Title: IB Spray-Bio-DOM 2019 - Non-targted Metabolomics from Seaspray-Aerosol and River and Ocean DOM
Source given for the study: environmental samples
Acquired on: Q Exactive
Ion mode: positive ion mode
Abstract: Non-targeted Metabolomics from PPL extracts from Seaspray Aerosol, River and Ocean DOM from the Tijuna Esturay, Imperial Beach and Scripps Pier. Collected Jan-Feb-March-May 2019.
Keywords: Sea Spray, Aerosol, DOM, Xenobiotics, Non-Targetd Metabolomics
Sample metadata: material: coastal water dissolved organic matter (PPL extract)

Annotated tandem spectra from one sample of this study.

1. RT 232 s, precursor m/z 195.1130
m=89.060 h=4.57, m=107.086 h=4.49, m=123.092 h=24.39 "C7H11N2+ (loss of C3H4O2)", m=135.055 h=10.22, m=135.081 h=4.66, m=135.117 h=5.93, m=138.066 h=18.91, m=149.108 h=100.00 "C9H13N2+ (loss of CH2O2)", m=177.103 h=50.93 "C10H13N2O+ (loss of H2O)", m=195.113 h=75.98 "precursor"
Assignment: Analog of 2-Hydroxy-N-phenylpropanamide (CC(O)C(=O)Nc1ccccc1); mass difference +29.0265, +CH3N. 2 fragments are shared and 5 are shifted. Ion C10H15N2O2+, neutral C10H14N2O2. Treat the relationship as a lead only.

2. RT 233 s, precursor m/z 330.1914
m=85.029 h=48.80 "C4H5O2+", m=95.086 h=10.93 "C7H11+", m=99.044 h=12.49 "C5H7O2+", m=105.070 h=12.94 "C8H9+", m=123.081 h=48.80 "C8H11O+", m=136.076 h=5.70 "C8H10NO+ (loss of C8H18O5)", m=151.076 h=58.89 "C9H11O2+ (loss of C7H17NO4)", m=169.086 h=11.50 "C9H13O3+ (loss of C7H15NO3)", m=249.112 h=8.88 "C14H17O4+ (loss of C2H11NO2)", m=253.108 h=12.66 "C13H17O5+ (loss of C3H11NO)", m=270.171 h=35.25 "C14H24NO4+ (loss of C2H4O2)", m=277.108 h=6.98, m=295.118 h=9.52, m=330.195 h=100.00 "precursor"
Assignment: acylcarnitine; CAR 9:2;O2; C16H27NO6; [M+H]+.

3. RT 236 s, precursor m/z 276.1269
m=91.054 h=11.24 "C7H7+ (loss of C5H15NO4S)", m=93.070 h=30.59 "C7H9+ (loss of C5H13NO4S)", m=98.097 h=11.75, m=107.086 h=9.00 "C8H11+ (loss of C4H11NO4S)", m=117.070 h=17.05 "C9H9+ (loss of C3H13NO4S)", m=121.065 h=26.56 "C8H9O+ (loss of C4H13NO3S)", m=135.081 h=82.67 "C9H11O+ (loss of C3H11NO3S)", m=153.091 h=23.54 "C9H13O2+ (loss of C3H9NO2S)", m=163.076 h=100.00 "C10H11O2+ (loss of C2H11NO2S)", m=181.086 h=86.77 "C10H13O3+ (loss of C2H9NOS)", m=199.097 h=53.66 "C10H15O4+ (loss of C2H7NS)", m=223.097 h=9.42, m=259.100 h=70.26 "C12H19O4S+ (loss of NH3)", m=276.126 h=29.66 "precursor"
Assignment: Composition C12H22NO4S+; not identified further.

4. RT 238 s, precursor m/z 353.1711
m=110.060 h=16.91 "C6H8NO+", m=118.041 h=21.24 "C8H6O+•", m=136.076 h=22.29 "C8H10NO+", m=140.071 h=7.48 "C7H10NO2+", m=150.055 h=6.43 "C8H8NO2+", m=154.087 h=54.83 "C8H12NO2+ (loss of C9H13NO4)", m=160.043 h=11.12, m=164.071 h=91.31 "C9H10NO2+ (loss of C8H15NO4)", m=180.066 h=9.89 "C9H10NO3+ (loss of C8H15NO3)", m=182.081 h=100.00 "C9H12NO3+ (loss of C8H13NO3)", m=198.076 h=7.28 "C9H12NO4+ (loss of C8H13NO2)", m=335.121 h=6.98, m=335.158 h=7.30, m=353.174 h=20.34 "precursor"
Assignment: Formula C17H24N2O6 ([M+H]+), rings plus double bonds: 7. No structure assigned.

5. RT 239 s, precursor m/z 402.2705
m=87.044 h=13.27 "C4H7O2+", m=89.060 h=100.00 "C4H9O2+", m=131.070 h=4.05 "C6H11O3+", m=133.086 h=68.55, m=177.112 h=16.27 "C8H17O4+", m=327.202 h=9.25 "C14H31O8+ (loss of C3H9NO)", m=385.244 h=11.33 "C17H37O9+ (loss of NH3)"
Assignment: Likely formula C17H36O9 ([M+NH4]+, ion C17H40NO9+).
Ranked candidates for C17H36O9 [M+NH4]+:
  0.23 COCCOCCOCCOCCOCCOCCOCCOCCO
  0.06 OCCOCCOCCOCCCOCCOCCOCCOCCO (in silico)
  0.03 OCCOCCOCCCOCCOCCOCCOCCOCCO (in silico)
  0.68 none of these

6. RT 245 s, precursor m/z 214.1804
m=81.070 h=12.73 "C6H9+ (loss of C6H15NO2)", m=95.086 h=15.34 "C7H11+ (loss of C5H13NO2)", m=97.065 h=11.85 "C6H9O+ (loss of C6H15NO)", m=107.086 h=9.83 "C8H11+ (loss of C4H13NO2)", m=115.076 h=21.22 "C6H11O2+ (loss of C6H13N)", m=119.086 h=21.30 "C9H11+ (loss of C3H13NO2)", m=121.101 h=20.09 "C9H13+ (loss of C3H11NO2)", m=123.081 h=15.00, m=135.117 h=20.36 "C10H15+ (loss of C2H9NO2)", m=137.133 h=47.51 "C10H17+ (loss of C2H7NO2)", m=141.091 h=13.53 "C8H13O2+ (loss of C4H11N)", m=161.133 h=97.71 "C12H17+ (loss of 2 H2O + NH3)", m=179.143 h=100.00 "C12H19O+ (loss of H2O + NH3)", m=214.180 h=90.72 "precursor"
Assignment: Composition C12H24NO2+; not identified further.

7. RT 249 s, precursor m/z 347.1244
m=138.055 h=11.86 "C7H8NO2+", m=164.071 h=8.65 "C9H10NO2+ (loss of C8H9NO4)", m=166.050 h=13.18 "C8H8NO3+ (loss of C9H11NO3)", m=182.081 h=13.11 "C9H12NO3+ (loss of C8H7NO3)", m=226.087 h=17.55 "C14H12NO2+ (loss of C3H7NO4)", m=241.098 h=23.85 "C14H13N2O2+ (loss of C3H6O4)", m=268.097 h=13.10 "C16H14NO3+ (loss of CH5NO3)", m=269.093 h=13.17 "C15H13N2O3+ (loss of C2H6O3)", m=283.109 h=9.04 "C16H15N2O3+ (loss of CH2O2 + H2O)", m=287.103 h=28.74 "C15H15N2O4+ (loss of C2H4O2)", m=301.119 h=27.22 "C16H17N2O4+ (loss of CH2O2)", m=311.103 h=9.59 "C17H15N2O4+ (loss of 2 H2O)", m=319.129 h=9.61 "C16H19N2O5+ (loss of CO)", m=347.124 h=100.00 "precursor"
Assignment: Likely formula C17H18N2O6 ([M+H]+, ion C17H19N2O6+).

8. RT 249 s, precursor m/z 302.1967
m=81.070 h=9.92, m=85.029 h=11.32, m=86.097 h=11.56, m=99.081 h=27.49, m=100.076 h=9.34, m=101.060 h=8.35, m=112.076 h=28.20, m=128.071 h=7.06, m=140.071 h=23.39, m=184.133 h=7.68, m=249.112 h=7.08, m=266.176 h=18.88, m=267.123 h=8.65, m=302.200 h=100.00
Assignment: Unassigned.

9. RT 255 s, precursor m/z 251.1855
m=79.055 h=7.48, m=81.070 h=71.14 "C6H9+ (loss of C6H18O5)", m=83.086 h=7.34 "C6H11+ (loss of C6H16O5)", m=85.065 h=18.14 "C5H9O+ (loss of C7H18O4)", m=99.081 h=100.00 "C6H11O+ (loss of C6H16O4)", m=101.096 h=5.83 "C6H13O+ (loss of C6H14O4)", m=117.055 h=8.62, m=117.091 h=71.78 "C6H13O2+ (piece *CC(CC)(CO)CO)", m=131.070 h=4.08, m=135.102 h=53.56 "C6H15O3+ (piece *OCC(CC)(CO)CO)", m=233.175 h=15.69 "C12H25O4+ (loss of H2O)", m=251.186 h=57.96 "precursor"
Assignment: Level 2: 2,2'-(Oxydimethanediyl)bis(2-ethylpropane-1,3-diol) | C12H26O5 | [M+H]+ | CCC(CO)(CO)COCC(CC)(CO)CO

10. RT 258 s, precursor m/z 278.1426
m=91.054 h=5.25 "C7H7+ (loss of C5H17NO4S)", m=93.070 h=5.10 "C7H9+ (loss of C5H15NO4S)", m=95.086 h=9.92 "C7H11+ (loss of C5H13NO4S)", m=109.101 h=7.34 "C8H13+ (loss of C4H11NO4S)", m=119.086 h=41.94 "C9H11+ (loss of C3H13NO4S)", m=137.096 h=66.55 "C9H13O+ (loss of C3H11NO3S)", m=147.081 h=11.62 "C10H11O+ (loss of C2H13NO3S)", m=155.107 h=12.70 "C9H15O2+ (loss of C3H9NO2S)", m=165.091 h=42.04 "C10H13O2+ (loss of C2H11NO2S)", m=183.102 h=30.79 "C10H15O3+ (loss of C2H9NOS)", m=201.112 h=36.99 "C10H17O4+ (loss of C2H7NS)", m=215.074 h=12.90 "C10H15O3S+ (loss of C2H9NO)", m=261.116 h=100.00 "C12H21O4S+ (loss of NH3)", m=278.142 h=20.75 "precursor"
Assignment: Likely formula C12H20O4S ([M+NH4]+, ion C12H24NO4S+).

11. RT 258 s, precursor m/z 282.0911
m=113.060 h=7.08, m=117.055 h=30.57, m=131.070 h=12.59, m=207.010 h=4.65, m=208.018 h=59.67 "C8H6N3O2S+ (loss of C4H10O)", m=239.036 h=8.29, m=240.044 h=100.00 "C9H10N3O3S+ (loss of C3H6)"
Assignment: Level 3: C12H15N3O3S | [M+H]+ | Albendazole oxide or isomer | CCC[S+]([O-])c1ccc2[nH]c(NC(=O)OC)nc2c1

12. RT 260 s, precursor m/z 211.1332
m=93.070 h=18.97 "C7H9+ (loss of C5H10O3)", m=105.070 h=24.37 "C8H9+ (loss of C4H10O3)", m=107.086 h=18.57 "C8H11+ (loss of C4H8O3)", m=109.065 h=17.94 "C7H9O+ (loss of C5H10O2)", m=119.086 h=22.60 "C9H11+ (loss of C3H8O3)", m=133.101 h=100.00, m=147.117 h=36.04 "C11H15+ (loss of CH2O2 + H2O)", m=151.076 h=18.47 "C9H11O2+ (loss of C3H8O)", m=151.112 h=61.52 "C10H15O+ (loss of C2H4O2)", m=155.071 h=16.53 "C8H11O3+ (loss of C4H8)", m=165.091 h=19.64, m=175.112 h=20.68 "C12H15O+ (loss of 2 H2O)", m=193.122 h=40.38 "C12H17O2+ (loss of H2O)", m=211.133 h=18.62 "precursor"
Assignment: Tentative: Jasmonic acid (C12H18O3, [M+H]+), CCC=CCC1C(=O)CCC1CC(=O)O, or a close isomer.

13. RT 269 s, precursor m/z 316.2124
m=84.081 h=24.83 "C5H10N+", m=101.060 h=6.58 "C5H9O2+", m=112.076 h=32.89 "C6H10NO+", m=130.086 h=100.00 "C6H12NO2+ (loss of C10H18O3)", m=316.213 h=33.96 "precursor"
Assignment: Likely formula C16H29NO5 ([M+H]+, ion C16H30NO5+).

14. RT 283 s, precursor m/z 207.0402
m=105.045 h=5.61 "C6H5N2+ (loss of C3H2O4)", m=106.029 h=2.79 "C6H4NO+ (loss of C3H3NO3)", m=109.052 h=4.66 "C6H7NO+•", m=117.045 h=20.13 "C7H5N2+ (loss of C2H2O4)", m=119.086 h=2.16, m=133.040 h=7.95 "C7H5N2O+ (loss of C2H2O3)", m=147.117 h=1.84, m=161.035 h=4.06 "C8H5N2O2+ (loss of CH2O2)", m=161.047 h=12.12, m=161.096 h=2.64, m=164.034 h=12.27 "C8H6NO3+ (loss of HNCO)", m=177.042 h=2.79, m=189.030 h=8.12 "C9H5N2O3+ (loss of H2O)", m=207.040 h=100.00 "precursor"
Assignment: Likely formula C9H6N2O4 ([M+H]+, ion C9H7N2O4+).

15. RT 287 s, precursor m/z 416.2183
m=126.092 h=4.09 "C7H12NO+", m=255.113 h=15.92 "C15H15N2O2+ (loss of C7H15NO3)", m=273.124 h=100.00 "C15H17N2O3+ (loss of C7H13NO2)", m=416.218 h=12.46 "precursor"
Assignment: Tentative composition C22H30N3O5+.

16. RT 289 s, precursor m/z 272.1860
m=85.029 h=100.00 "C4H5O2+ (loss of C10H21NO2)", m=111.081 h=13.73 "C7H11O+ (loss of C7H15NO3)", m=129.091 h=5.41 "C7H13O2+ (loss of C7H13NO2)", m=212.165 h=6.43 "C12H22NO2+ (loss of C2H4O2)", m=213.112 h=27.81 "C11H17O4+ (loss of C3H9N)", m=272.187 h=49.95 "precursor"
Assignment: Lipid: CAR 7:1 (C14H25NO4, [M+H]+).

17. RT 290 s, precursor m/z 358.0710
m=80.055 h=14.47, m=89.060 h=100.00 "C4H9O2+", m=90.063 h=16.48, m=133.086 h=50.63, m=177.113 h=15.32, m=185.002 h=28.98 "C6H5N2O3S+ (loss of C7H11NO4)", m=193.007 h=40.26 "C8H5N2O2S+ (loss of C5H11NO5)", m=211.018 h=12.51 "C8H7N2O3S+ (loss of C5H9NO4)", m=227.013 h=13.12 "C8H7N2O4S+ (loss of C5H9NO3)", m=253.028 h=13.05 "C10H9N2O4S+ (loss of C3H7NO3)", m=270.055 h=22.81 "C10H12N3O4S+ (loss of C3H4O3)", m=271.039 h=19.70 "C10H11N2O5S+ (loss of C3H5NO2)", m=299.034 h=13.67 "C11H11N2O6S+ (loss of C2H5NO)", m=316.060 h=14.34 "C11H14N3O6S+ (loss of C2H2O)"
Assignment: Formula C13H15N3O7S ([M+H]+), rings plus double bonds: 8. No structure assigned.

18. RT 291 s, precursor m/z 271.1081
m=180.081 h=100.00 "C13H10N+ (loss of C2H5NO3)", m=182.097 h=19.57 "C13H12N+ (loss of C2H3NO3)", m=208.076 h=6.85 "C14H10NO+ (loss of CH5NO2)", m=210.092 h=67.09 "C14H12NO+ (loss of CH3NO2)", m=253.097 h=9.17 "C15H13N2O2+ (loss of H2O)", m=254.081 h=58.50 "C15H12NO3+ (loss of NH3)"
Assignment: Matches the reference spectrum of 10,11-Dihydro-10,11-dihydroxycarbamazepine. Formula C15H14N2O3, ion [M+H]+, structure NC(=O)N1c2ccccc2C(O)C(O)c2ccccc21.

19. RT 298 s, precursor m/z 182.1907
m=83.086 h=8.50 "C6H11+ (loss of C6H13N)", m=100.112 h=13.99 "C6H14N+ (loss of C6H10)", m=122.060 h=0.90, m=122.105 h=0.58, m=136.076 h=10.30, m=164.071 h=10.66, m=182.191 h=100.00 "precursor"
Assignment: Composition C12H24N+; not identified further.

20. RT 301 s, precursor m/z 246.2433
m=81.070 h=4.31 "C6H9+ (loss of C8H23NO2)", m=83.086 h=4.24 "C6H11+ (loss of C8H21NO2)", m=84.081 h=1.61 "C5H10N+ (loss of C9H22O2)", m=85.065 h=5.63 "C5H9O+ (loss of C9H23NO)", m=86.097 h=10.02 "C5H12N+ (loss of C9H20O2)", m=95.086 h=7.00 "C7H11+ (loss of C7H21NO2)", m=109.101 h=5.95 "C8H13+ (loss of C6H19NO2)", m=123.117 h=2.04 "C9H15+ (loss of C5H17NO2)", m=128.143 h=2.51 "C8H18N+ (loss of C6H14O2)", m=130.123 h=6.98 "C7H16NO+ (loss of C7H16O)", m=183.175 h=3.40 "C12H23O+ (loss of C2H9NO)", m=210.222 h=11.65 "C14H28N+ (loss of 2 H2O)", m=228.233 h=26.71 "C14H30NO+ (loss of H2O)", m=246.243 h=100.00 "precursor"
Assignment: Composition C14H32NO2+; not identified further.

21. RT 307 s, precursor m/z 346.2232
m=81.070 h=5.77 "C6H9+", m=85.029 h=81.40 "C4H5O2+", m=93.070 h=4.21 "C7H9+", m=121.101 h=16.72 "C9H13+", m=139.112 h=31.05 "C9H15O+", m=144.102 h=6.35 "C7H14NO2+", m=149.071 h=4.77, m=185.117 h=6.96 "C10H17O3+ (loss of C7H15NO3)", m=198.059 h=9.11, m=203.128 h=63.23 "C10H19O4+ (loss of C7H13NO2)", m=241.144 h=6.20 "C13H21O4+ (loss of C4H11NO2)", m=269.139 h=4.62 "C14H21O5+ (loss of C3H11NO)", m=287.150 h=21.08 "C14H23O6+ (loss of C3H9N)", m=346.225 h=100.00 "precursor"
Assignment: CAR 10:1;O2, C17H31NO6, [M+H]+; acylcarnitine by its class-specific fragments.

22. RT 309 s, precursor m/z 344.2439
m=81.070 h=12.10 "C6H9+", m=85.029 h=100.00 "C4H5O2+", m=95.086 h=5.46 "C7H11+", m=121.101 h=5.14 "C9H13+", m=123.117 h=19.24 "C9H15+", m=147.117 h=8.53 "C11H15+ (loss of C7H19NO5)", m=165.128 h=7.15 "C11H17O+ (loss of C7H17NO4)", m=267.159 h=8.39 "C15H23O4+ (loss of C3H11NO)", m=344.245 h=87.35 "precursor"
Assignment: acylcarnitine; CAR 11:1;O; C18H33NO5; [M+H]+.

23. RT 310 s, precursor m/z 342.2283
m=81.070 h=7.98 "C6H9+", m=85.029 h=41.46 "C4H5O2+", m=85.065 h=7.43 "C5H9O+", m=93.070 h=7.87 "C7H9+", m=95.086 h=20.17 "C7H11+", m=119.086 h=6.97 "C9H11+", m=121.101 h=16.98 "C9H13+", m=135.117 h=15.31 "C10H15+", m=139.112 h=9.36 "C9H15O+", m=145.101 h=15.92 "C11H13+ (loss of C7H19NO5)", m=153.128 h=6.74 "C10H17O+ (loss of C8H15NO4)", m=163.112 h=19.14 "C11H15O+ (loss of C7H17NO4)", m=181.122 h=15.65 "C11H17O2+ (loss of C7H15NO3)", m=342.229 h=100.00 "precursor"
Assignment: acylcarnitine; CAR 11:2;O; C18H31NO5; [M+H]+. The places of the oxygens and of any double bond are not determined.

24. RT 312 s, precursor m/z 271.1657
m=83.061 h=10.53 "C4H7N2+ (loss of C9H16O4)", m=84.045 h=34.20 "C4H6NO+ (loss of C9H17NO3)", m=97.101 h=15.93 "C7H13+ (loss of C6H10N2O4)", m=101.071 h=16.99 "C4H9N2O+ (loss of C9H14O3)", m=125.096 h=26.76 "C8H13O+ (loss of C5H10N2O3)", m=129.066 h=28.25 "C5H9N2O2+ (loss of C8H14O2)", m=130.050 h=100.00 "C5H8NO3+ (loss of C8H15NO)", m=142.123 h=11.29 "C8H16NO+ (loss of C5H7NO3)", m=147.077 h=36.96 "C5H11N2O3+ (loss of C8H12O)", m=254.139 h=4.91 "C13H20NO4+ (loss of NH3)", m=271.166 h=8.56 "precursor"
Assignment: Likely formula C13H22N2O4 ([M+H]+, ion C13H23N2O4+).

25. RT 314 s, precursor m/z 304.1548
m=82.065 h=11.40 "C5H8N+", m=121.101 h=8.00 "C9H13+ (loss of C8H9NO4)", m=131.086 h=7.42 "C10H11+ (loss of C7H11NO4)", m=145.101 h=16.52 "C11H13+ (loss of C6H9NO4)", m=149.096 h=6.99 "C10H13O+ (loss of C7H9NO3)", m=150.092 h=6.51 "C9H12NO+ (loss of C8H10O3)", m=163.112 h=14.92 "C11H15O+ (loss of C6H7NO3)", m=173.096 h=9.03 "C12H13O+ (loss of C5H9NO3)", m=182.118 h=100.00 "C10H16NO2+ (loss of C7H6O2)", m=191.107 h=31.05 "C12H15O2+ (loss of C5H7NO2)", m=209.118 h=23.58 "C12H17O3+ (loss of C5H5NO)", m=227.128 h=14.15 "C12H19O4+ (loss of C5H3N)", m=287.131 h=15.09, m=304.156 h=68.70 "precursor"
Assignment: Composition C17H22NO4+; not identified further.

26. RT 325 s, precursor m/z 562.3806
m=87.044 h=14.40 "C4H7O2+", m=89.060 h=100.00 "C4H9O2+", m=103.075 h=6.68 "C5H11O2+", m=117.091 h=6.35 "C6H13O2+", m=133.086 h=66.80, m=147.102 h=7.16 "C7H15O3+", m=177.112 h=15.30 "C8H17O4+", m=371.228 h=7.17 "C16H35O9+ (loss of C9H21NO3)"
Assignment: Likely formula C25H52O12 ([M+NH4]+, ion C25H56NO12+).
Ranked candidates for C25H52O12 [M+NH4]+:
  0.06 CC(C)OCCOCCOCCOCCOCCOCCOCCOCCOCCOCCOCCO
  0.05 CCOCCOCCOCCOCCOCCOCCOCCOCCOCCOCCOCCOC
  0.04 CC(COCCOCCOCCOCCOCCO)OCC(C)OCC(C)OCCOCCOCCO (in silico)
  0.85 none of these

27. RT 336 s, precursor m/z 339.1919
m=136.076 h=13.96 "C8H10NO+", m=164.071 h=100.00 "C9H10NO2+ (loss of C8H17NO3)", m=182.081 h=65.72 "C9H12NO3+ (loss of C8H15NO2)"
Assignment: Formula C17H26N2O5 ([M+H]+), rings plus double bonds: 6. No structure assigned.

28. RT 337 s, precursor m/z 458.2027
m=89.060 h=5.84 "C4H9O2+", m=101.060 h=4.23 "C5H9O2+", m=103.039 h=26.76 "C4H7O3+", m=115.076 h=6.67 "C6H11O2+", m=117.055 h=5.42 "C5H9O3+", m=133.086 h=8.84, m=141.018 h=6.99 "C6H5O4+", m=151.076 h=100.00 "C9H11O2+", m=175.076 h=4.14 "C11H11O2+", m=229.123 h=4.90 "C15H17O2+", m=247.133 h=40.38 "C15H19O3+", m=265.144 h=25.32 "C15H21O4+ (loss of C6H11NO6)"
Assignment: Likely formula C21H28O10 ([M+NH4]+, ion C21H32NO10+).
Ranked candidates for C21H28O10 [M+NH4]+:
  0.45 gamma-CEHC glucuronide, Cc1c(OC2OC(C(=O)O)C(O)C(O)C2O)cc2c(c1C)OC(C)(CCC(=O)O)CC2
  0.55 none of these

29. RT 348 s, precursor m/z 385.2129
m=117.055 h=6.65 "C5H9O3+", m=121.065 h=13.48 "C8H9O+", m=149.060 h=26.07 "C9H9O2+", m=219.150 h=4.75 "C13H19N2O+ (loss of C9H10O3)", m=220.134 h=100.00 "C13H18NO2+ (loss of C9H11NO2)", m=237.160 h=70.17 "C13H21N2O2+ (loss of C9H8O2)", m=385.213 h=29.96 "precursor"
Assignment: Composition C22H29N2O4+; not identified further.

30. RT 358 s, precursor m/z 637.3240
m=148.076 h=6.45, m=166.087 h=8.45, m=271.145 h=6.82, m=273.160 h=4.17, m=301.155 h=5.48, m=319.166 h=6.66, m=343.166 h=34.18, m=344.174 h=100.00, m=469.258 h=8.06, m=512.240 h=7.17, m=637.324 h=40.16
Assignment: Unassigned.

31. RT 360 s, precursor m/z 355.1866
m=83.086 h=8.14 "C6H11+", m=85.029 h=100.00 "C4H5O2+", m=86.097 h=10.22 "C5H12N+", m=91.054 h=9.36 "C7H7+", m=93.070 h=7.55 "C7H9+", m=119.086 h=12.40 "C9H11+", m=126.092 h=19.75 "C7H12NO+", m=131.071 h=31.10 "C6H11O3+", m=132.074 h=18.93, m=139.039 h=11.88 "C7H7O3+", m=144.102 h=9.08 "C7H14NO2+", m=147.081 h=9.42 "C10H11O+", m=185.129 h=9.42 "C9H17N2O2+ (loss of C8H10O4)", m=355.188 h=87.70 "precursor"
Assignment: Likely formula C17H26N2O6 ([M+H]+, ion C17H27N2O6+).

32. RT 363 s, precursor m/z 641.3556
m=108.081 h=18.95 "C7H10N+", m=126.092 h=14.48 "C7H12NO+", m=136.076 h=4.77 "C8H10NO+", m=150.092 h=35.50 "C9H12NO+", m=168.102 h=61.43 "C9H14NO2+", m=178.087 h=34.81 "C10H12NO2+", m=196.097 h=21.24 "C10H14NO3+", m=275.176 h=34.35 "C16H23N2O2+", m=293.186 h=14.90 "C16H25N2O3+", m=303.171 h=58.79 "C17H23N2O3+", m=321.181 h=100.00 "C17H25N2O4+"
Assignment: Composition C34H49N4O8+; not identified further. Another ion of the same compound would help confirm this.

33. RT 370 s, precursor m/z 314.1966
m=86.060 h=17.91 "C4H8NO+", m=109.065 h=5.81 "C7H9O+", m=116.107 h=8.98 "C6H14NO+ (loss of C10H14O4)", m=137.060 h=4.88 "C8H9O2+ (loss of C8H19NO3)", m=143.107 h=12.05 "C8H15O2+ (loss of C8H13NO3)", m=170.118 h=4.69 "C9H16NO2+ (loss of C7H12O3)", m=198.113 h=100.00 "C10H16NO3+ (loss of C6H12O2)", m=206.118 h=6.22, m=216.123 h=64.31 "C10H18NO4+ (loss of C6H10O)", m=314.201 h=6.74
Assignment: Composition C16H28NO5+; not identified further.
